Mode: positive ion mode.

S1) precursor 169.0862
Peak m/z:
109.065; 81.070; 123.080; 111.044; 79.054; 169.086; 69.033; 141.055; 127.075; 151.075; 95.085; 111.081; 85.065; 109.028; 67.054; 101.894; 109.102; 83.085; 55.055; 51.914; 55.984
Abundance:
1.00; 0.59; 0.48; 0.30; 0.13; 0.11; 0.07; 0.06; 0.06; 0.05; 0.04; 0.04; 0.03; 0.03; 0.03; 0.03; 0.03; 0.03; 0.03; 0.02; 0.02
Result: Likely formula C9H12O3 ([M+H]+, ion C9H13O3+). Confidence 0.79. Retention time: 265 s.
Chance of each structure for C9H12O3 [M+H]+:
- 3-methyl-2-(3-oxobutyl)-2H-furan-5-one, CC(=O)CCC1OC(=O)C=C1C (24%)
- CC(=O)CCC1=C(C)COC1=O (in silico) (8%)
- 3,5-dimethyl-5-(2-oxopropyl)furan-2-one, CC(=O)CC1(C)C=C(C)C(=O)O1 (5%)
- 2-(3-oxobutyl)cyclopentane-1,3-dione, CC(=O)CCC1C(=O)CCC1=O (3%)
- not listed (60%)
Annotated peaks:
- 169.086 C9H13O3+ precursor
- 151.075 C9H11O2+ (loss of H2O)
- 141.055 C7H9O3+ (loss of C2H4)
- 127.075 C7H11O2+ (loss of C2H2O)
- 123.080 C8H11O+ (loss of CH2O2)
- 111.081 C7H11O+ (loss of C2H2O2)
- 111.044 C6H7O2+ (loss of C3H6O)
- 109.065 C7H9O+ (loss of C2H4O2)
- 95.085 C7H11+ (loss of C2H2O3)
- 81.070 C6H9+ (loss of C3H4O3)
- 79.054 C6H7+ (loss of C3H6O3)
- 69.033 C4H5O+ (loss of C5H8O2)

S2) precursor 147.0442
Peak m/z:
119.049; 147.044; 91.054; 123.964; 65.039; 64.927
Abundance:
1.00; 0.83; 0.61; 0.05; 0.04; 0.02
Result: Ion formula C9H7O2+; adduct and structure open. Confidence 1.00. Retention time: 266 s.
Annotated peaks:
- 147.044 C9H7O2+ precursor
- 119.049 C8H7O+ (loss of CO)
- 91.054 C7H7+ (loss of C2O2)

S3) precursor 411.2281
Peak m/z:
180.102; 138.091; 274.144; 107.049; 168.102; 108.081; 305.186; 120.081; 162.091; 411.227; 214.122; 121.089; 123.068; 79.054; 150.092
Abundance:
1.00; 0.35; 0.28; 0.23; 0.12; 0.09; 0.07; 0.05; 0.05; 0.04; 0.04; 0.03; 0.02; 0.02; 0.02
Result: Likely formula C24H30N2O4 ([M+H]+, ion C24H31N2O4+). Confidence 0.89. Retention time: 258 s.
Annotated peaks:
- 411.227 C24H31N2O4+ precursor
- 305.186 C17H25N2O3+ (loss of C7H6O)
- 274.144 C16H20NO3+ (loss of C8H11NO)
- 180.102 C10H14NO2+
- 168.102 C9H14NO2+
- 162.091 C10H12NO+
- 138.091 C8H12NO+
- 120.081 C8H10N+
- 108.081 C7H10N+
- 107.049 C7H7O+

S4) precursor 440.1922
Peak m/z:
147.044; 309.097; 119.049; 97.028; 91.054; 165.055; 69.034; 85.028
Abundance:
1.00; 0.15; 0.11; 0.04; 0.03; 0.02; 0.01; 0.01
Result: Ion formula probably C21H30NO9+. Confidence 0.66. Retention time: 267 s.
Chance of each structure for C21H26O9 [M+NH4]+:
- O=C(C=Cc1ccc(O)cc1)OC1C(OC2CC=CCC2O)OC(CO)C(O)C1O (10%)
- not listed (90%)
Annotated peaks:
- 309.097 C15H17O7+ (loss of C6H13NO2)
- 147.044 C9H7O2+
- 119.049 C8H7O+

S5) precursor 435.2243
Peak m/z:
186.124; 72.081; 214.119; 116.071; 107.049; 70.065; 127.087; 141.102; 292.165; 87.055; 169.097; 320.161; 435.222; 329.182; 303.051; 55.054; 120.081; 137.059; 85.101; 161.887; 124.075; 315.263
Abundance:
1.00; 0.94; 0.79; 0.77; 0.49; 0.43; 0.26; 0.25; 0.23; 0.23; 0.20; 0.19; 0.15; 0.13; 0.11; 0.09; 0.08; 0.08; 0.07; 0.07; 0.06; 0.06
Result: Likely formula C21H30N4O6 ([M+H]+, ion C21H31N4O6+). Class: Carboxylic acids and derivatives. Confidence 0.97. Retention time: 255 s.
Annotated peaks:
- 435.222 C21H31N4O6+ precursor
- 329.182 C14H25N4O5+ (loss of C7H6O)
- 320.161 C16H22N3O4+ (loss of C5H9NO2)
- 292.165 C15H22N3O3+ (loss of C6H9NO3)
- 214.119 C9H16N3O3+
- 186.124 C8H16N3O2+
- 169.097 C8H13N2O2+
- 141.102 C7H13N2O+
- 137.059 C8H9O2+
- 127.087 C6H11N2O+
- 124.075 C7H10NO+
- 120.081 C8H10N+
- 116.071 C5H10NO2+
- 107.049 C7H7O+
- 87.055 C3H7N2O+
- 85.101 C6H13+
- 72.081 C4H10N+
- 70.065 C4H8N+
- 55.054 C4H7+

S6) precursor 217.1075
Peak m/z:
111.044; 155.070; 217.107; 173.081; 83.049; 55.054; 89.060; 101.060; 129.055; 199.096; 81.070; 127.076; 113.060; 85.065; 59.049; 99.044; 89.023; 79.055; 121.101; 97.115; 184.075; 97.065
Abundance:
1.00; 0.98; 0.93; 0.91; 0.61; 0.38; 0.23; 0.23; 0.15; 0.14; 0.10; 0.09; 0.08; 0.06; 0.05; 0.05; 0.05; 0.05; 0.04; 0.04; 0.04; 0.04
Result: Ion formula C10H17O5+; adduct and structure open. Confidence 0.99. Retention time: 265 s.
Annotated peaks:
- 217.107 C10H17O5+ precursor
- 199.096 C10H15O4+ (loss of H2O)
- 173.081 C8H13O4+ (loss of C2H4O)
- 155.070 C8H11O3+ (loss of C2H6O2)
- 129.055 C6H9O3+ (loss of C4H8O2)
- 127.076 C7H11O2+ (loss of C3H6O3)
- 121.101 C9H13+ (loss of CH4O5)
- 113.060 C6H9O2+ (loss of C4H8O3)
- 111.044 C6H7O2+ (loss of C4H10O3)
- 101.060 C5H9O2+ (loss of C5H8O3)
- 99.044 C5H7O2+ (loss of C5H10O3)
- 89.060 C4H9O2+ (loss of C6H8O3)
- 89.023 C3H5O3+ (loss of C7H12O2)
- 85.065 C5H9O+ (loss of C5H8O4)
- 83.049 C5H7O+ (loss of C5H10O4)
- 81.070 C6H9+ (loss of C4H8O5)
- 79.055 C6H7+ (loss of C4H10O5)
- 59.049 C3H7O+ (loss of C7H10O4)
- 55.054 C4H7+ (loss of C6H10O5)

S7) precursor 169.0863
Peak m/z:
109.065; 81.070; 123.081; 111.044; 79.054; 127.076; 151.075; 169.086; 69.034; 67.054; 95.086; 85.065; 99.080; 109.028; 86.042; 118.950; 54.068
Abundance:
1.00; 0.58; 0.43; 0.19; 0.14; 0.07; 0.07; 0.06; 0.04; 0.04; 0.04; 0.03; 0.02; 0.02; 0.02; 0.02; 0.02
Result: Ion formula C9H13O3+; adduct and structure open. Confidence 1.00. Retention time: 259 s.
Annotated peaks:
- 169.086 C9H13O3+ precursor
- 151.075 C9H11O2+ (loss of H2O)
- 127.076 C7H11O2+ (loss of C2H2O)
- 123.081 C8H11O+ (loss of CH2O2)
- 111.044 C6H7O2+ (loss of C3H6O)
- 109.065 C7H9O+ (loss of C2H4O2)
- 81.070 C6H9+ (loss of C3H4O3)
- 79.054 C6H7+ (loss of C3H6O3)
- 69.034 C4H5O+ (loss of C5H8O2)
- 67.054 C5H7+ (loss of C4H6O3)

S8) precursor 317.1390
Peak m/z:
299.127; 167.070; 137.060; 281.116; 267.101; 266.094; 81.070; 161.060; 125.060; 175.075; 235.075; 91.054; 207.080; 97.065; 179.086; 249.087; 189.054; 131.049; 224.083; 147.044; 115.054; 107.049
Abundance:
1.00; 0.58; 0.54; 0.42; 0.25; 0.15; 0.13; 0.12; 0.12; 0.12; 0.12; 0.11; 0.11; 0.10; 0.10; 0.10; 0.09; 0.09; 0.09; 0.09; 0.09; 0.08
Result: Ion formula C18H21O5+; adduct and structure open. Confidence 1.00. Retention time: 265 s.
Annotated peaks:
- 299.127 C18H19O4+ (loss of H2O)
- 267.101 C17H15O3+ (loss of CH6O2)
- 266.094 C17H14O3+•
- 235.075 C16H11O2+ (loss of C2H10O3)
- 207.080 C15H11O+ (loss of C3H10O4)
- 189.054 C11H9O3+ (loss of C7H12O2)
- 179.086 C14H11+ (loss of C4H10O5)
- 175.075 C11H11O2+ (loss of C7H10O3)
- 167.070 C9H11O3+ (loss of C9H10O2)
- 161.060 C10H9O2+ (loss of C8H12O3)
- 147.044 C9H7O2+ (loss of C9H14O3)
- 137.060 C8H9O2+ (loss of C10H12O3)
- 131.049 C9H7O+ (loss of C9H14O4)
- 125.060 C7H9O2+ (loss of C11H12O3)
- 115.054 C9H7+
- 107.049 C7H7O+
- 97.065 C6H9O+
- 91.054 C7H7+
- 81.070 C6H9+

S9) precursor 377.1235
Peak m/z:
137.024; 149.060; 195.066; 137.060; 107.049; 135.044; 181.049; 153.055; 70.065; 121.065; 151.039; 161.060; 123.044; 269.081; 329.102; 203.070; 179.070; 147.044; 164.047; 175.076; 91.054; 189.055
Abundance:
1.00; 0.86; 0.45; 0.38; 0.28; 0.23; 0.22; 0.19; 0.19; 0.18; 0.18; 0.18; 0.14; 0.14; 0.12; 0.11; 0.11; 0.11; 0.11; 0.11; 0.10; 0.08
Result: Level 4: C19H20O8 | [M+H]+. Retention time: 264 s.
Annotated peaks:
- 329.102 C18H17O6+ (loss of CH4O2)
- 269.081 C16H13O4+ (loss of C3H8O4)
- 203.070 C12H11O3+ (loss of C7H10O5)
- 195.066 C10H11O4+ (loss of C9H10O4)
- 189.055 C11H9O3+ (loss of C8H12O5)
- 181.049 C9H9O4+ (loss of C10H12O4)
- 179.070 C10H11O3+ (loss of C9H10O5)
- 175.076 C11H11O2+
- 164.047 C9H8O3+•
- 161.060 C10H9O2+
- 153.055 C8H9O3+
- 151.039 C8H7O3+
- 149.060 C9H9O2+
- 147.044 C9H7O2+
- 137.060 C8H9O2+
- 137.024 C7H5O3+
- 135.044 C8H7O2+
- 123.044 C7H7O2+
- 121.065 C8H9O+
- 107.049 C7H7O+
- 91.054 C7H7+

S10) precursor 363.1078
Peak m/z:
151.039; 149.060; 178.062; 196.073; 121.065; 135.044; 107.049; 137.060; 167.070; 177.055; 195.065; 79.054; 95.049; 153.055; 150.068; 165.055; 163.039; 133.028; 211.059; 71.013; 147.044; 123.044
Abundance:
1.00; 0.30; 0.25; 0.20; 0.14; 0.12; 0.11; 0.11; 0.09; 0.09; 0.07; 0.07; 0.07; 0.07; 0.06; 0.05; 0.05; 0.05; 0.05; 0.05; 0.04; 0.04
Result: Likely formula C18H18O8 ([M+H]+, ion C18H19O8+). Confidence 0.88. Retention time: 261 s.
Chance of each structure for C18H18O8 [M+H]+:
- COc1cc(C(=O)C(CO)Oc2ccc(C(=O)O)cc2OC)ccc1O (in silico) (18%)
- not listed (82%)
Annotated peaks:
- 211.059 C10H11O5+ (loss of C8H8O3)
- 196.073 C10H12O4+•
- 195.065 C10H11O4+ (loss of C8H8O4)
- 178.062 C10H10O3+•
- 177.055 C10H9O3+ (loss of C8H10O5)
- 167.070 C9H11O3+ (loss of C9H8O5)
- 165.055 C9H9O3+ (loss of C9H10O5)
- 163.039 C9H7O3+
- 153.055 C8H9O3+
- 151.039 C8H7O3+
- 149.060 C9H9O2+
- 147.044 C9H7O2+
- 137.060 C8H9O2+
- 135.044 C8H7O2+
- 133.028 C8H5O2+
- 123.044 C7H7O2+
- 121.065 C8H9O+
- 107.049 C7H7O+
- 95.049 C6H7O+
- 79.054 C6H7+
- 71.013 C3H3O2+

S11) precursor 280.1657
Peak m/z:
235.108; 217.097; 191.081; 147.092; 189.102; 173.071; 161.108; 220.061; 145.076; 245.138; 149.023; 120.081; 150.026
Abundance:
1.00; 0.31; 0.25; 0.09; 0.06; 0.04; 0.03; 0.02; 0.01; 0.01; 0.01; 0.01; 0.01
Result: Ion formula probably C14H22N3O3+. Confidence 0.86. Retention time: 260 s.
Annotated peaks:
- 235.108 C12H15N2O3+ (loss of C2H7N)
- 217.097 C12H13N2O2+ (loss of C2H9NO)
- 191.081 C10H11N2O2+ (loss of C4H11NO)
- 189.102 C11H13N2O+ (loss of C3H9NO2)
- 147.092 C9H11N2+ (loss of C5H11NO3)

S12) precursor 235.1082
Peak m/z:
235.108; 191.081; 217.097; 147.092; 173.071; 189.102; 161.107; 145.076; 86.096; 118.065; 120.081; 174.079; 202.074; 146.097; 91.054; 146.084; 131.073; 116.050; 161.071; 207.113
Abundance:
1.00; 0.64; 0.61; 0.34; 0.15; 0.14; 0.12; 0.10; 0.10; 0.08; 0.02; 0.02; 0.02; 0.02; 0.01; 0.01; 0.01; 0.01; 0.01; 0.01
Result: Ion formula C12H15N2O3+; adduct and structure open. Class: Diazanaphthalenes. Confidence 1.00. Retention time: 256 s.
Annotated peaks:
- 235.108 C12H15N2O3+ precursor
- 217.097 C12H13N2O2+ (loss of H2O)
- 191.081 C10H11N2O2+ (loss of C2H4O)
- 189.102 C11H13N2O+ (loss of CH2O2)
- 173.071 C10H9N2O+ (loss of C2H6O2)
- 161.107 C10H13N2+ (loss of C2H2O3)
- 147.092 C9H11N2+ (loss of C3H4O3)
- 145.076 C9H9N2+ (loss of C3H6O3)
- 118.065 C8H8N+ (loss of C4H7NO3)

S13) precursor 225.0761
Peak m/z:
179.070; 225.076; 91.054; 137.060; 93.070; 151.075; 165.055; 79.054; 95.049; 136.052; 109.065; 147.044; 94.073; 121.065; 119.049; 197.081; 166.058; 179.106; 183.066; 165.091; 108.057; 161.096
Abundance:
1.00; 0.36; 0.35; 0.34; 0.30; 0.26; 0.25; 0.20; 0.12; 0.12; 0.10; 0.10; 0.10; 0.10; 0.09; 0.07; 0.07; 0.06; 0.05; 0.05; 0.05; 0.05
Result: Ion formula C11H13O5+; adduct and structure open. Confidence 1.00. Retention time: 258 s.
Annotated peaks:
- 225.076 C11H13O5+ precursor
- 197.081 C10H13O4+ (loss of CO)
- 183.066 C9H11O4+ (loss of C2H2O)
- 179.070 C10H11O3+ (loss of CH2O2)
- 165.055 C9H9O3+ (loss of C2H4O2)
- 151.075 C9H11O2+ (loss of C2H2O3)
- 147.044 C9H7O2+ (loss of C2H6O3)
- 137.060 C8H9O2+ (loss of C3H4O3)
- 136.052 C8H8O2+•
- 121.065 C8H9O+ (loss of C3H4O4)
- 119.049 C8H7O+ (loss of C3H6O4)
- 109.065 C7H9O+ (loss of C4H4O4)
- 95.049 C6H7O+ (loss of C5H6O4)
- 93.070 C7H9+ (loss of C4H4O5)
- 91.054 C7H7+ (loss of C4H6O5)
- 79.054 C6H7+ (loss of C5H6O5)

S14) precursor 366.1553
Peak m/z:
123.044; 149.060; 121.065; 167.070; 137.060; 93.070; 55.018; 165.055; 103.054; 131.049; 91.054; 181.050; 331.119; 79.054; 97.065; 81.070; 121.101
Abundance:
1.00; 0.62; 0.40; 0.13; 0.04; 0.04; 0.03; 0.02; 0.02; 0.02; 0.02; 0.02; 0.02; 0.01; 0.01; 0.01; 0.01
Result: Likely formula C18H20O7 ([M+NH4]+, ion C18H24NO7+). Confidence 0.93. Retention time: 268 s.
Annotated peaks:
- 167.070 C9H11O3+ (loss of C9H13NO4)
- 149.060 C9H9O2+
- 137.060 C8H9O2+
- 123.044 C7H7O2+
- 121.065 C8H9O+

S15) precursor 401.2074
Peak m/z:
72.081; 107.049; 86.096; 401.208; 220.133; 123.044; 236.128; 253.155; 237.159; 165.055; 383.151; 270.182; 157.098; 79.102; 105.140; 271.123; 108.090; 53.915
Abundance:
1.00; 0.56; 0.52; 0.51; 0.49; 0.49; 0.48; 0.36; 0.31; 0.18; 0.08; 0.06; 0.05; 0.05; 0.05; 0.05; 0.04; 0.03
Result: Likely formula C22H28N2O5 ([M+H]+, ion C22H29N2O5+). Class: Phenols. Confidence 0.97. Retention time: 260 s.
Chance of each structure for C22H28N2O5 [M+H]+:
- O=C(CCc1ccc(O)cc1)NCCCCNC(=O)CCc1ccc(O)c(O)c1 (in silico) (21%)
- not listed (79%)
Annotated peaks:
- 401.208 C22H29N2O5+ precursor
- 271.123 C19H15N2+ (loss of C3H14O5)
- 253.155 C13H21N2O3+ (loss of C9H8O2)
- 237.159 C13H21N2O2+ (loss of C9H8O3)
- 236.128 C13H18NO3+ (loss of C9H11NO2)
- 220.133 C13H18NO2+ (loss of C9H11NO3)
- 165.055 C9H9O3+
- 157.098 C7H13N2O2+
- 123.044 C7H7O2+
- 107.049 C7H7O+
- 86.096 C5H12N+
- 72.081 C4H10N+

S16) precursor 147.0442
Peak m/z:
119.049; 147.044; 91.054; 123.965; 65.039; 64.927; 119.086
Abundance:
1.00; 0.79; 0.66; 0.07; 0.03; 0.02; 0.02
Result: Ion formula C9H7O2+; adduct and structure open. Confidence 1.00. Retention time: 270 s.
Annotated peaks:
- 147.044 C9H7O2+ precursor
- 119.049 C8H7O+ (loss of CO)
- 91.054 C7H7+ (loss of C2O2)

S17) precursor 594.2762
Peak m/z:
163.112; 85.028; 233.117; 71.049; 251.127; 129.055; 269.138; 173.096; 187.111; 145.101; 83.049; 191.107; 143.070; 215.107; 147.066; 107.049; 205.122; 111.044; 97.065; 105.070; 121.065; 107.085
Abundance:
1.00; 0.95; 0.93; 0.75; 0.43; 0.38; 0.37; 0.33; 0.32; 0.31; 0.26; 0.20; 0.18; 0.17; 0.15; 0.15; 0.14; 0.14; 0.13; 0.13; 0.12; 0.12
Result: Ion formula C26H44NO14+; adduct and structure open. Confidence 1.00. Retention time: 266 s.
Annotated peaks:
- 269.138 C14H21O5+
- 251.127 C14H19O4+
- 233.117 C14H17O3+
- 215.107 C14H15O2+
- 205.122 C13H17O2+
- 191.107 C12H15O2+
- 187.111 C13H15O+
- 173.096 C12H13O+
- 163.112 C11H15O+
- 147.066 C6H11O4+
- 145.101 C11H13+
- 143.070 C7H11O3+
- 129.055 C6H9O3+
- 121.065 C8H9O+
- 111.044 C6H7O2+
- 107.085 C8H11+
- 107.049 C7H7O+
- 105.070 C8H9+
- 97.065 C6H9O+
- 85.028 C4H5O2+
- 83.049 C5H7O+
- 71.049 C4H7O+

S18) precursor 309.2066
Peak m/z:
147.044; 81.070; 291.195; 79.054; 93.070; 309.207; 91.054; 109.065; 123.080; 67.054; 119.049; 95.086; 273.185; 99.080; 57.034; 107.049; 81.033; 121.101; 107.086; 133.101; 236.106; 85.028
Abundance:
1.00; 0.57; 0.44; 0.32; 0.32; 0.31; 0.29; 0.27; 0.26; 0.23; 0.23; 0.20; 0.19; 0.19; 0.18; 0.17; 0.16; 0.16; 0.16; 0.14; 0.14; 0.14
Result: Ion formula C18H29O4+; adduct and structure open. Confidence 1.00. Retention time: 264 s.
Annotated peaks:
- 309.207 C18H29O4+ precursor
- 291.195 C18H27O3+ (loss of H2O)
- 273.185 C18H25O2+ (loss of 2 H2O)
- 147.044 C9H7O2+ (loss of C9H22O2)
- 133.101 C10H13+ (loss of C8H16O4)
- 123.080 C8H11O+ (loss of C10H18O3)
- 121.101 C9H13+ (loss of C9H16O4)
- 119.049 C8H7O+ (loss of C10H22O3)
- 109.065 C7H9O+
- 107.086 C8H11+
- 107.049 C7H7O+
- 99.080 C6H11O+
- 95.086 C7H11+
- 93.070 C7H9+
- 91.054 C7H7+
- 85.028 C4H5O2+
- 81.070 C6H9+
- 81.033 C5H5O+
- 79.054 C6H7+
- 67.054 C5H7+
- 57.034 C3H5O+

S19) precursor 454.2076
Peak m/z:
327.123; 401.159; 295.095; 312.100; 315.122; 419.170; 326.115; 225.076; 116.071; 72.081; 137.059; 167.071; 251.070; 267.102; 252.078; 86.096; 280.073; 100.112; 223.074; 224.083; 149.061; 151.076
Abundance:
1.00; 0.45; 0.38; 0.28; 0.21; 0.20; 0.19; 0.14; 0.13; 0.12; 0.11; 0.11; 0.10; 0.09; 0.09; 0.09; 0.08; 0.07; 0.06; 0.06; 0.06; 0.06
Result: Likely formula C22H28O9 ([M+NH4]+, ion C22H32NO9+). Confidence 0.93. Retention time: 261 s.
Annotated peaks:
- 419.170 C22H27O8+ (loss of H2O + NH3)
- 401.159 C22H25O7+ (loss of 2 H2O + NH3)
- 327.123 C19H19O5+ (loss of C3H13NO4)
- 326.115 C19H18O5+•
- 225.076 C11H13O5+
- 167.071 C9H11O3+
- 151.076 C9H11O2+
- 149.061 C9H9O2+
- 137.059 C8H9O2+

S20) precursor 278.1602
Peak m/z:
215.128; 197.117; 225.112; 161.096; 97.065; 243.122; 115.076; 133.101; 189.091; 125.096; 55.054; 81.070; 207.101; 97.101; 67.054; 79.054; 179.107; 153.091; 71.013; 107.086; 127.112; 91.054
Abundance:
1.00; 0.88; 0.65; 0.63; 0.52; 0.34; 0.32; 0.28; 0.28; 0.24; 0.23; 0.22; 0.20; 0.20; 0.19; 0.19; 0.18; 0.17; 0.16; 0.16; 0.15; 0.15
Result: Likely formula C12H20O6 ([M+NH4]+, ion C12H24NO6+). Confidence 0.95. Retention time: 268 s.
Chance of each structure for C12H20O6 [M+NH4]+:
- O=C(O)CCCCCCCC(=O)CC(O)C(=O)O (in silico) (13%)
- 8-[(2S,4S)-2,4-dihydroxy-3-oxooxolan-2-yl]octanoic acid, O=C(O)CCCCCCCC1(O)OCC(O)C1=O (9%)
- not listed (78%)
Annotated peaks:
- 243.122 C12H19O5+ (loss of H2O + NH3)
- 225.112 C12H17O4+ (loss of 2 H2O + NH3)
- 215.128 C11H19O4+ (loss of CH5NO2)
- 207.101 C12H15O3+ (loss of H9NO3)
- 197.117 C11H17O3+ (loss of CH7NO3)
- 189.091 C12H13O2+ (loss of H11NO4)
- 179.107 C11H15O2+ (loss of CH9NO4)
- 161.096 C11H13O+ (loss of CH11NO5)
- 153.091 C9H13O2+ (loss of C3H11NO4)
- 133.101 C10H13+ (loss of C2H11NO6)
- 127.112 C8H15O+ (loss of C4H9NO5)
- 125.096 C8H13O+ (loss of C4H11NO5)
- 115.076 C6H11O2+ (loss of C6H13NO4)
- 107.086 C8H11+ (loss of C4H13NO6)
- 97.101 C7H13+ (loss of C5H11NO6)
- 97.065 C6H9O+ (loss of C6H15NO5)
- 91.054 C7H7+ (loss of C5H17NO6)
- 81.070 C6H9+ (loss of C6H15NO6)
- 79.054 C6H7+ (loss of C6H17NO6)
- 71.013 C3H3O2+
- 67.054 C5H7+
- 55.054 C4H7+

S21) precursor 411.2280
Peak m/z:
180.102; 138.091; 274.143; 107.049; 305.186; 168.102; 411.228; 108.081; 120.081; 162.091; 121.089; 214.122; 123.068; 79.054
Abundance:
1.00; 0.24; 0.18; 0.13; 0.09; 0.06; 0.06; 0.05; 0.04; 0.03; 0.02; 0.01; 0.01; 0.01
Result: Likely formula C24H30N2O4 ([M+H]+, ion C24H31N2O4+). Confidence 0.89. Retention time: 265 s.
Annotated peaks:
- 411.228 C24H31N2O4+ precursor
- 305.186 C17H25N2O3+ (loss of C7H6O)
- 274.143 C16H20NO3+ (loss of C8H11NO)
- 180.102 C10H14NO2+
- 168.102 C9H14NO2+
- 138.091 C8H12NO+
- 120.081 C8H10N+
- 108.081 C7H10N+
- 107.049 C7H7O+

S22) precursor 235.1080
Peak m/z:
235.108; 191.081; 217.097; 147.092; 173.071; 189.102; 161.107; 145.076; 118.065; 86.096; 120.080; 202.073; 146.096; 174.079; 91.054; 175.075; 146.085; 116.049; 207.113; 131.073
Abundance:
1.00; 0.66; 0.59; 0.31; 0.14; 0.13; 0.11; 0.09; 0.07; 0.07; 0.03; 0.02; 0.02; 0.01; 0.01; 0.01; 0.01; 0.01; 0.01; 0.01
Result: Ion formula C12H15N2O3+; adduct and structure open. Class: Diazanaphthalenes. Confidence 1.00. Retention time: 260 s.
Annotated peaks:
- 235.108 C12H15N2O3+ precursor
- 217.097 C12H13N2O2+ (loss of H2O)
- 191.081 C10H11N2O2+ (loss of C2H4O)
- 189.102 C11H13N2O+ (loss of CH2O2)
- 173.071 C10H9N2O+ (loss of C2H6O2)
- 161.107 C10H13N2+ (loss of C2H2O3)
- 147.092 C9H11N2+ (loss of C3H4O3)
- 145.076 C9H9N2+ (loss of C3H6O3)
- 120.080 C8H10N+ (loss of C4H5NO3)
- 118.065 C8H8N+ (loss of C4H7NO3)

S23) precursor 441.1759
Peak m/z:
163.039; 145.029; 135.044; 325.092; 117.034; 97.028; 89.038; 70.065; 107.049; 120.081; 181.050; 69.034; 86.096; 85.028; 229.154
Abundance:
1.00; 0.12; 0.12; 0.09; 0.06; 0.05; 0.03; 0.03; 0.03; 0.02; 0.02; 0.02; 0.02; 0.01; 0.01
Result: [M+H]+ of C21H28O10; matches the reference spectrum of O=C(C=Cc1ccc(O)c(O)c1)OCC1OC(OC2CCCCC2O)C(O)C(O)C1O. Stereochemistry is not determined. Class: Phenylpropanoids and polyketides > Cinnamic acids and derivatives. Retention time: 262 s.
Annotated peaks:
- 325.092 C15H17O8+ (loss of C6H12O2)
- 181.050 C9H9O4+
- 163.039 C9H7O3+
- 145.029 C9H5O2+
- 135.044 C8H7O2+
- 117.034 C8H5O+
- 107.049 C7H7O+
- 89.038 C7H5+
- 85.028 C4H5O2+

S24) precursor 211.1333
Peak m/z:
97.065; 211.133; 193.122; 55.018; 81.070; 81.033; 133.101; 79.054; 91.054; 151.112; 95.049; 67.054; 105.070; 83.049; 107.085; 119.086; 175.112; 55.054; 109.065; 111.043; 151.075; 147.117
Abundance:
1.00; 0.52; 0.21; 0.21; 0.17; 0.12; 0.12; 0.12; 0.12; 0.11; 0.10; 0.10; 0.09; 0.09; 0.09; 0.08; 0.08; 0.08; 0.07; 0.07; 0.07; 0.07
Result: Ion formula C12H19O3+; adduct and structure open. Confidence 1.00. Retention time: 264 s.
Annotated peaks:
- 211.133 C12H19O3+ precursor
- 193.122 C12H17O2+ (loss of H2O)
- 175.112 C12H15O+ (loss of 2 H2O)
- 151.112 C10H15O+ (loss of C2H4O2)
- 151.075 C9H11O2+ (loss of C3H8O)
- 147.117 C11H15+ (loss of CH2O2 + H2O)
- 133.101 C10H13+ (loss of C2H6O3)
- 119.086 C9H11+ (loss of C3H8O3)
- 111.043 C6H7O2+ (loss of C6H12O)
- 109.065 C7H9O+ (loss of C5H10O2)
- 107.085 C8H11+ (loss of C4H8O3)
- 105.070 C8H9+ (loss of C4H10O3)
- 97.065 C6H9O+ (loss of C6H10O2)
- 95.049 C6H7O+ (loss of C6H12O2)
- 91.054 C7H7+ (loss of C5H12O3)
- 83.049 C5H7O+ (loss of C7H12O2)
- 81.070 C6H9+ (loss of C6H10O3)
- 81.033 C5H5O+ (loss of C7H14O2)
- 79.054 C6H7+ (loss of C6H12O3)
- 67.054 C5H7+ (loss of C7H12O3)
- 55.054 C4H7+ (loss of C8H12O3)
- 55.018 C3H3O+ (loss of C9H16O2)

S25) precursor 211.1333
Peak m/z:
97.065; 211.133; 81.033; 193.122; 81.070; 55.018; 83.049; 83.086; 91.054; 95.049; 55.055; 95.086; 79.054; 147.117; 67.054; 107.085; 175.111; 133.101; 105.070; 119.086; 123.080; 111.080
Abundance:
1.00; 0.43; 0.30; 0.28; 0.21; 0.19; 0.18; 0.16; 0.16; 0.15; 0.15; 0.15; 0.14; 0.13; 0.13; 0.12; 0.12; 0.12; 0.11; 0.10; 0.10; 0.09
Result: Ion formula C12H19O3+; adduct and structure open. Confidence 1.00. Retention time: 261 s.
Annotated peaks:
- 211.133 C12H19O3+ precursor
- 193.122 C12H17O2+ (loss of H2O)
- 175.111 C12H15O+ (loss of 2 H2O)
- 147.117 C11H15+ (loss of CH2O2 + H2O)
- 133.101 C10H13+ (loss of C2H6O3)
- 123.080 C8H11O+ (loss of C4H8O2)
- 119.086 C9H11+ (loss of C3H8O3)
- 111.080 C7H11O+ (loss of C5H8O2)
- 107.085 C8H11+ (loss of C4H8O3)
- 105.070 C8H9+ (loss of C4H10O3)
- 97.065 C6H9O+ (loss of C6H10O2)
- 95.086 C7H11+ (loss of C5H8O3)
- 95.049 C6H7O+ (loss of C6H12O2)
- 91.054 C7H7+ (loss of C5H12O3)
- 83.086 C6H11+ (loss of C6H8O3)
- 83.049 C5H7O+ (loss of C7H12O2)
- 81.070 C6H9+ (loss of C6H10O3)
- 81.033 C5H5O+ (loss of C7H14O2)
- 79.054 C6H7+ (loss of C6H12O3)
- 67.054 C5H7+ (loss of C7H12O3)
- 55.055 C4H7+ (loss of C8H12O3)
- 55.018 C3H3O+ (loss of C9H16O2)

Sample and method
Sample origin: Mus musculus
Instrument: Q Exactive
Study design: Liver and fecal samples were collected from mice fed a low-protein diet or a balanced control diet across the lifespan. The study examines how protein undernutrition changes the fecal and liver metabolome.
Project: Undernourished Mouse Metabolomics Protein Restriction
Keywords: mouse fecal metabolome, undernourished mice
